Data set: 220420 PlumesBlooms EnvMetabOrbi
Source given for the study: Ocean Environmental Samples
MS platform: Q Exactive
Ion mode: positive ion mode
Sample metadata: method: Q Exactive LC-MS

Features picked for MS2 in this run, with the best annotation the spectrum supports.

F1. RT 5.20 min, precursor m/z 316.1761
88.076 [29]; 95.086 [19] (C7H11+); 97.065 [36] (C6H9O+); 99.044 [34] (C5H7O2+); 99.081 [14] (C6H11O+); 106.086 [34]; 109.065 [23] (C7H9O+); 109.101 [13] (C8H13+); 111.044 [16] (C6H7O2+); 111.081 [14] (C7H11O+); 113.059 [20] (C6H9O2+); 123.080 [26] (C8H11O+); 137.096 [13] (C9H13O+); 153.091 [22] (C9H13O2+); 155.107 [15] (C9H15O2+); 165.091 [31] (C10H13O2+); 183.102 [100] (C10H15O3+); 193.122 [17] (C12H17O2+); 211.169 [66] (C13H23O2+); 221.118 [15] (C13H17O3+ (C2H9NO3 lost)); 235.133 [27] (C14H19O3+ (CH7NO3 lost)); 245.118 [14] (C15H17O3+ (H9NO3 lost)); 253.108 [13] (C13H17O5+ (C2H9NO lost)); 253.145 [31]; 263.128 [27] (C15H19O4+ (2 H2O + NH3 lost)); 281.139 [43] (C15H21O5+ (H2O + NH3 lost)); 298.238 [67]; 299.150 [18] (C15H23O6+ (NH3 lost))
Annotation?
Composition C15H26NO6+; not identified further.

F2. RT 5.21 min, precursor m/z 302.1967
97.065 [30] (C6H9O+); 99.044 [40] (C5H7O2+); 101.060 [34] (C5H9O2+); 107.086 [14] (C8H11+); 109.065 [13] (C7H9O+); 111.080 [25] (C7H11O+); 113.060 [43] (C6H9O2+); 121.101 [34] (C9H13+); 123.081 [54] (C8H11O+); 125.096 [16] (C8H13O+); 135.080 [12] (C9H11O+); 137.096 [12] (C9H13O+); 139.075 [27] (C8H11O2+); 139.112 [16] (C9H15O+); 149.097 [23] (C10H13O+); 163.112 [12] (C11H15O+); 167.107 [51] (C10H15O2+); 179.107 [14]; 189.128 [12] (C13H17O+); 191.107 [18] (C12H15O2+); 207.138 [21] (C13H19O2+ (C2H9NO3 lost)); 209.117 [100] (C12H17O3+ (C3H11NO2 lost)); 225.113 [14] (C12H17O4+ (C3H11NO lost)); 231.138 [21] (C15H19O2+ (H9NO3 lost)); 239.128 [12] (C13H19O4+ (C2H9NO lost)); 249.149 [65] (C15H21O3+ (2 H2O + NH3 lost)); 267.123 [19]; 267.159 [86] (C15H23O4+ (H2O + NH3 lost))
Best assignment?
Likely formula C15H24O5 ([M+NH4]+, ion C15H28NO5+).

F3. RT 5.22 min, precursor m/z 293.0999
89.060 [1] (C4H9O2+); 91.890 [1]; 111.044 [1] (C6H7O2+); 123.081 [3] (C8H11O+); 139.037 [21] (C5H8NaO3+); 177.053 [21] (C8H10NaO3+); 177.091 [1] (C11H13O2+); 187.133 [4]; 235.095 [2] (C11H16NaO4+ (C2H2O2 lost)); 237.038 [1] (C9H10NaO6+ (C4H8 lost)); 275.090 [11] (C13H16NaO5+ (H2O lost)); 275.122 [1]; 275.163 [1]; 293.101 [100] (C13H18NaO6+ precursor)
Identity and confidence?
Likely formula C13H18O6 ([M+Na]+, ion C13H18NaO6+).

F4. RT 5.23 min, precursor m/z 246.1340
81.070 [7] (C6H9+); 109.065 [58] (C7H9O+); 109.101 [5] (C8H13+); 111.044 [4] (C6H7O2+); 123.081 [11] (C8H11O+); 135.080 [4] (C9H11O+); 137.096 [5] (C9H13O+); 165.091 [100] (C10H13O2+ (CH7NO3 lost)); 169.086 [69] (C9H13O3+ (C2H7NO2 lost)); 193.086 [4] (C11H13O3+ (2 H2O + NH3 lost)); 193.122 [10]; 211.097 [26] (C11H15O4+ (H2O + NH3 lost)); 211.131 [5]; 229.107 [11] (C11H17O5+ (NH3 lost))
Which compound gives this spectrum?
Likely formula C11H16O5 ([M+NH4]+, ion C11H20NO5+).

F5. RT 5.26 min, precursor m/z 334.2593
81.070 [6] (C6H9+); 85.065 [8] (C5H9O+); 87.044 [15] (C4H7O2+); 88.076 [11] (C4H10NO+); 93.070 [14] (C7H9+); 95.086 [10] (C7H11+); 97.065 [17] (C6H9O+); 99.044 [10] (C5H7O2+); 101.060 [8] (C5H9O2+); 106.087 [7] (C4H12NO2+); 109.065 [6] (C7H9O+); 109.101 [10] (C8H13+); 111.081 [36] (C7H11O+); 113.060 [11] (C6H9O2+); 115.075 [7] (C6H11O2+); 118.086 [6] (C5H12NO2+); 123.081 [8] (C8H11O+); 131.070 [10] (C6H11O3+); 141.092 [8] (C8H13O2+); 142.159 [46] (C9H20N+); 144.138 [26] (C8H18NO+); 153.091 [16] (C9H13O2+); 200.164 [7] (C11H22NO2+); 202.144 [6] (C10H20NO3+); 220.155 [64] (C10H22NO4+); 230.175 [6] (C12H24NO3+); 316.249 [12] (C17H34NO4+ (H2O lost)); 334.259 [100] (C17H36NO5+ precursor)
Best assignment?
Best ion formula, uncertain: C17H36NO5+.

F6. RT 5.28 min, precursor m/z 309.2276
99.081 [5] (C6H11O+); 115.076 [5] (C6H11O2+); 117.091 [100] (C6H13O2+); 123.081 [5] (C8H11O+); 175.133 [20] (C9H19O3+); 193.144 [5] (C9H21O4+); 291.157 [4]; 309.228 [9] (C15H33O6+ precursor)
Best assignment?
Likely formula C15H32O6 ([M+H]+, ion C15H33O6+).
Structure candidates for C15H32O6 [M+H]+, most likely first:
- PPG (5), CC(O)COC(C)COC(C)COC(C)COC(C)CO 19%
- OCCCOCCCOCCCOCCCOCCCO 10%
- CC(O)COCC(C)OC(C)COCC(C)OC(C)CO 8%
- CC(O)COC(C)COCC(C)OCC(C)OCC(C)O 5%
- CC(O)COCC(C)OCC(C)OCC(C)OCC(C)O (in silico) 3%
- something else 55%

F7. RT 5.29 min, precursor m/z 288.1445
99.044 [12] (C5H7O2+); 101.023 [11] (C4H5O3+); 107.086 [8] (C8H11+); 109.065 [8] (C7H9O+); 111.044 [7] (C6H7O2+); 113.060 [7] (C6H9O2+); 123.081 [8] (C8H11O+); 131.086 [7] (C10H11+); 145.101 [8] (C11H13+); 149.096 [18] (C10H13O+); 153.091 [43] (C9H13O2+); 163.112 [8] (C11H15O+); 165.091 [55] (C10H13O2+); 179.107 [7] (C11H15O2+); 185.173 [15]; 189.092 [10] (C12H13O2+ (CH9NO4 lost)); 191.107 [100] (C12H15O2+ (CH7NO4 lost)); 207.102 [25] (C12H15O3+ (CH7NO3 lost)); 209.117 [12] (C12H17O3+ (CH5NO3 lost)); 211.097 [28] (C11H15O4+ (C2H7NO2 lost)); 217.123 [10]; 225.113 [14] (C12H17O4+ (CH5NO2 lost)); 225.149 [6]; 235.097 [34] (C13H15O4+ (2 H2O + NH3 lost)); 235.133 [17]; 253.107 [78] (C13H17O5+ (H2O + NH3 lost)); 253.144 [12]; 271.118 [65] (C13H19O6+ (NH3 lost))
What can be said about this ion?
Likely formula C13H18O6 ([M+NH4]+, ion C13H22NO6+).

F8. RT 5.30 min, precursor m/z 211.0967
85.029 [19] (C4H5O2+); 109.065 [10] (C7H9O+); 109.101 [26] (C8H13+); 123.081 [13] (C8H11O+ (C3H4O3 lost)); 137.096 [21] (C9H13O+ (C2H2O3 lost)); 165.091 [100] (C10H13O2+ (CH2O2 lost)); 183.102 [6] (C10H15O3+ (CO lost)); 211.097 [24] (C11H15O4+ precursor)
Best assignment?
Composition C11H15O4+; not identified further. May be an in-source fragment of F4.

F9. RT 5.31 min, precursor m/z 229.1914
81.070 [1] (C6H9+); 93.070 [1] (C7H9+); 95.086 [1] (C7H11+); 97.065 [1] (C6H9O+); 99.055 [8] (C4H7N2O+); 107.086 [1] (C8H11+); 109.065 [2] (C7H9O+); 109.101 [1] (C8H13+); 117.066 [14] (C4H9N2O2+); 119.086 [1] (C9H11+); 121.101 [1] (C9H13+); 123.081 [1] (C8H11O+); 137.096 [1] (C9H13O+ (C3H12N2O lost)); 147.117 [2] (C11H15+ (CH10N2O2 lost)); 148.120 [3]; 149.133 [2] (C11H17+ (CH8N2O2 lost)); 157.170 [2] (C9H21N2+ (C3H4O2 lost)); 165.092 [2]; 166.131 [1]; 166.159 [3] (C11H20N+ (CH5NO2 lost)); 176.115 [1]; 184.169 [1] (C11H22NO+ (CH3NO lost)); 193.123 [1]; 194.154 [1] (C12H20NO+ (H2O + NH3 lost)); 211.128 [1]; 211.180 [2] (C12H23N2O+ (H2O lost)); 212.165 [15] (C12H22NO2+ (NH3 lost)); 229.191 [100] (C12H25N2O2+ precursor)
Best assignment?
Likely formula C12H24N2O2 ([M+H]+, ion C12H25N2O2+).

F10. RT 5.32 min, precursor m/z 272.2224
102.055 [4] (C4H8NO2+); 116.071 [75] (C5H10NO2+); 214.180 [100] (C12H24NO2+ (C3H6O lost)); 272.223 [21] (C15H30NO3+ precursor)
What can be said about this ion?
Likely formula C15H29NO3 ([M+H]+, ion C15H30NO3+).

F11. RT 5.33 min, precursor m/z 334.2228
85.065 [9] (C5H9O+); 87.044 [37] (C4H7O2+); 93.070 [25] (C7H9+); 95.086 [18] (C7H11+); 97.065 [40] (C6H9O+); 99.044 [19] (C5H7O2+); 101.060 [16] (C5H9O2+); 109.065 [13] (C7H9O+); 109.101 [19] (C8H13+); 111.081 [100] (C7H11O+); 113.060 [29] (C6H9O2+); 115.075 [11] (C6H11O2+); 123.081 [29] (C8H11O+); 125.060 [10] (C7H9O2+); 125.096 [11] (C8H13O+); 130.123 [19]; 131.070 [23] (C6H11O3+); 133.086 [11] (C6H13O3+); 135.080 [14] (C9H11O+); 137.096 [14] (C9H13O+); 139.075 [13] (C8H11O2+); 142.159 [81]; 151.112 [9] (C10H15O+); 153.092 [18] (C9H13O2+); 157.086 [11] (C8H13O3+); 171.102 [21] (C9H15O3+); 179.108 [18] (C11H15O2+); 190.144 [29] (C9H20NO3+)
What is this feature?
Composition C16H32NO6+; not identified further.

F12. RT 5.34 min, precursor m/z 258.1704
81.070 [16] (C6H9+); 83.049 [7] (C5H7O+); 93.070 [7] (C7H9+); 95.086 [10] (C7H11+); 97.065 [8] (C6H9O+); 107.086 [7] (C8H11+); 111.044 [27] (C6H7O2+); 113.060 [11] (C6H9O2+); 121.101 [8] (C9H13+); 123.080 [11] (C8H11O+); 123.117 [9] (C9H15+); 135.117 [8] (C10H15+); 145.101 [12] (C11H13+); 149.133 [13] (C11H17+); 159.117 [13] (C12H15+ (CH9NO4 lost)); 163.112 [8] (C11H15O+ (C2H9NO3 lost)); 167.143 [46] (C11H19O+ (C2H5NO3 lost)); 177.127 [20] (C12H17O+ (CH7NO3 lost)); 183.102 [13] (C10H15O3+ (C3H9NO lost)); 187.112 [12] (C13H15O+ (H9NO3 lost)); 195.102 [12] (C11H15O3+ (C2H9NO lost)); 195.138 [31] (C12H19O2+ (CH5NO2 lost)); 205.122 [29] (C13H17O2+ (2 H2O + NH3 lost)); 223.100 [9]; 223.133 [61] (C13H19O3+ (H2O + NH3 lost)); 240.160 [58] (C13H22NO3+ (H2O lost)); 241.108 [8]; 241.144 [100] (C13H21O4+ (NH3 lost))
Identity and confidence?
Composition C13H24NO4+; not identified further.

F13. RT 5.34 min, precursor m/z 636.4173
81.070 [8] (C6H9+); 87.044 [16] (C4H7O2+); 89.060 [100] (C4H9O2+); 99.081 [13] (C6H11O+); 117.091 [36] (C6H13O2+); 131.071 [5] (C6H11O3+); 133.086 [70] (C6H13O3+); 143.106 [8] (C8H15O2+); 161.117 [8] (C8H17O3+); 177.112 [15] (C8H17O4+); 187.134 [5] (C10H19O3+); 619.394 [9]
Annotation?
Likely formula C28H58O14 ([M+NH4]+, ion C28H62NO14+).

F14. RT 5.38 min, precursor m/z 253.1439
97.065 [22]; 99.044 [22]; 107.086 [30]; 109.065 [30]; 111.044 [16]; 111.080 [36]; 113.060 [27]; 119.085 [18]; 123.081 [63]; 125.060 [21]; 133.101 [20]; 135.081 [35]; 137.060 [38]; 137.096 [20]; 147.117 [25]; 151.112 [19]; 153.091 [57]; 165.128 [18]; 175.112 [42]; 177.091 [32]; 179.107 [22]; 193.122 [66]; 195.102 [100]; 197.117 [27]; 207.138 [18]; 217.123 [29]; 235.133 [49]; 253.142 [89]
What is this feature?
No confident match or formula.

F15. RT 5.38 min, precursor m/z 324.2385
97.065 [21] (C6H9O+); 113.060 [5] (C6H9O2+); 115.076 [100] (C6H11O2+); 117.091 [19] (C6H13O2+); 173.117 [5] (C9H17O3+); 175.133 [4] (C9H19O3+)
Which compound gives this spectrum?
Likely formula C15H30O6 ([M+NH4]+, ion C15H34NO6+).

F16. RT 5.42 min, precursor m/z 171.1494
83.086 [11] (C6H11+ (C3H8N2O lost)); 89.071 [72] (C3H9N2O+ (C6H10 lost)); 100.112 [4] (C6H14N+ (C3H5NO lost)); 171.149 [100] (C9H19N2O+ precursor)
What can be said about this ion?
Likely formula C9H18N2O ([M+H]+, ion C9H19N2O+).
Structure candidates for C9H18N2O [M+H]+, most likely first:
- 2-amino-N-cyclohexylpropanamide, CC(N)C(=O)NC1CCCCC1 8%
- 2-(methylamino)-N-(1-methylcyclopentyl)acetamide, CNCC(=O)NC1(C)CCCC1 4%
- 1-Cyclohexyl-3-ethylurea, CCNC(=O)NC1CCCCC1 4%
- something else 84%

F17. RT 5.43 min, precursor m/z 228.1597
81.070 [16] (C6H9+); 91.054 [10] (C7H7+); 97.065 [6] (C6H9O+); 105.070 [14] (C8H9+); 107.086 [5] (C8H11+); 109.065 [4] (C7H9O+); 119.086 [12] (C9H11+); 121.101 [10] (C9H13+); 123.117 [13] (C9H15+); 133.101 [7] (C10H13+ (C2H9NO3 lost)); 147.117 [100] (C11H15+ (CH7NO3 lost)); 157.101 [17] (C12H13+ (H9NO3 lost)); 165.128 [47] (C11H17O+ (CH5NO2 lost)); 175.112 [27] (C12H15O+ (2 H2O + NH3 lost)); 193.123 [22] (C12H17O2+ (H2O + NH3 lost)); 210.149 [15]; 211.133 [27] (C12H19O3+ (NH3 lost)); 228.159 [26] (C12H22NO3+ precursor)
Identity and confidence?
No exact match. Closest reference: a known compound, NC(CCCCCC(=O)O)CCCCC(=O)O ([M+H]+ 246.1700), shifted by -18.0106 (-H2O). Ion formula C12H22NO3+. Probably water lost: an anhydro form, or an in-source dehydration ion of the same compound; the site is not known. The formula is firmer than the structure.

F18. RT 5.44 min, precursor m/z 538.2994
87.044 [7] (C4H7O2+); 89.060 [100] (C4H9O2+); 107.026 [82] (C4H8ClO+); 133.086 [70] (C6H13O3+); 151.052 [63] (C6H12ClO2+); 177.112 [17] (C8H17O4+); 195.078 [32] (C8H16ClO3+); 239.105 [6] (C10H20ClO4+); 521.273 [13] (C22H46ClO11+ (NH3 lost))
Identity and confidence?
Likely formula C22H45ClO11 ([M+NH4]+, ion C22H49ClNO11+).
Structure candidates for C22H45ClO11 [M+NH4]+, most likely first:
- OCCOCCOCCOCCOCCOCCOCCOCCOCCOCCOCCCl 46%
- something else 54%

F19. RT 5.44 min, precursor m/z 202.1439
90.055 [7] (C3H8NO2+); 97.101 [7] (C7H13+); 107.086 [6] (C8H11+ (C2H9NO3 lost)); 125.096 [10] (C8H13O+ (C2H7NO2 lost)); 135.081 [5] (C9H11O+ (CH9NO2 lost)); 142.159 [100]; 153.091 [5] (C9H13O2+ (CH7NO lost)); 170.118 [22] (C9H16NO2+ (CH4O lost))
What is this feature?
Composition C10H20NO3+; not identified further.
Structure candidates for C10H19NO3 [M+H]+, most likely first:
- methyl 9-amino-9-oxononanoate, COC(=O)CCCCCCCC(N)=O 43%
- something else 57%

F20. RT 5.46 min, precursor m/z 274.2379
90.055 [16] (C3H8NO2+); 102.055 [9] (C4H8NO2+); 116.071 [18] (C5H10NO2+); 142.159 [52] (C9H20N+); 202.180 [100] (C11H24NO2+ (C4H8O lost)); 214.180 [28] (C12H24NO2+ (C3H8O lost)); 239.128 [7]; 256.228 [5] (C15H30NO2+ (H2O lost)); 257.139 [4]; 274.238 [82] (C15H32NO3+ precursor)
What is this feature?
Best ion formula, uncertain: C15H32NO3+.

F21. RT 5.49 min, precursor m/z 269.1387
83.049 [3] (C5H7O+); 93.070 [3] (C7H9+); 97.065 [7] (C6H9O+); 111.081 [4] (C7H11O+); 123.044 [4] (C7H7O2+); 123.080 [5] (C8H11O+); 127.076 [13] (C7H11O2+); 139.075 [8] (C8H11O2+); 147.117 [3] (C11H15+); 149.060 [9] (C9H9O2+); 151.039 [6] (C8H7O3+); 153.055 [3] (C8H9O3+); 159.117 [4] (C12H15+); 167.071 [31] (C9H11O3+); 167.107 [3] (C10H15O2+); 177.128 [4] (C12H17O+ (C2H4O4 lost)); 185.081 [4] (C9H13O4+ (C5H8O lost)); 197.081 [4] (C10H13O4+ (C4H8O lost)); 205.123 [14] (C13H17O2+ (CH2O2 + H2O lost)); 207.138 [6] (C13H19O2+ (CH2O3 lost)); 209.118 [3] (C12H17O3+ (C2H4O2 lost)); 223.133 [33] (C13H19O3+ (CH2O2 lost)); 233.118 [9] (C14H17O3+ (2 H2O lost)); 251.128 [65] (C14H19O4+ (H2O lost)); 269.139 [100] (C14H21O5+ precursor)
What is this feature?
Composition C14H21O5+; not identified further.

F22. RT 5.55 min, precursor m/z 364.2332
80.948 [7]; 87.044 [19] (C4H7O2+); 89.060 [32] (C4H9O2+); 93.070 [8] (C7H9+); 95.049 [7] (C6H7O+); 95.086 [14] (C7H11+); 97.065 [63] (C6H9O+); 99.044 [100] (C5H7O2+); 99.081 [8] (C6H11O+); 101.060 [29] (C5H9O2+); 102.068 [6]; 103.076 [7] (C5H11O2+); 109.065 [6] (C7H9O+); 109.101 [5] (C8H13+); 111.081 [16] (C7H11O+); 113.060 [63] (C6H9O2+); 115.075 [15] (C6H11O2+); 123.080 [34] (C8H11O+); 133.086 [21] (C6H13O3+); 137.096 [12] (C9H13O+); 139.075 [8] (C8H11O2+); 141.092 [5] (C8H13O2+); 149.023 [5] (C8H5O3+); 151.075 [7] (C9H11O2+); 151.112 [5] (C10H15O+); 153.091 [10] (C9H13O2+); 157.086 [9] (C8H13O3+); 177.111 [7] (C8H17O4+)
Best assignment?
Likely formula C17H30O7 ([M+NH4]+, ion C17H34NO7+).
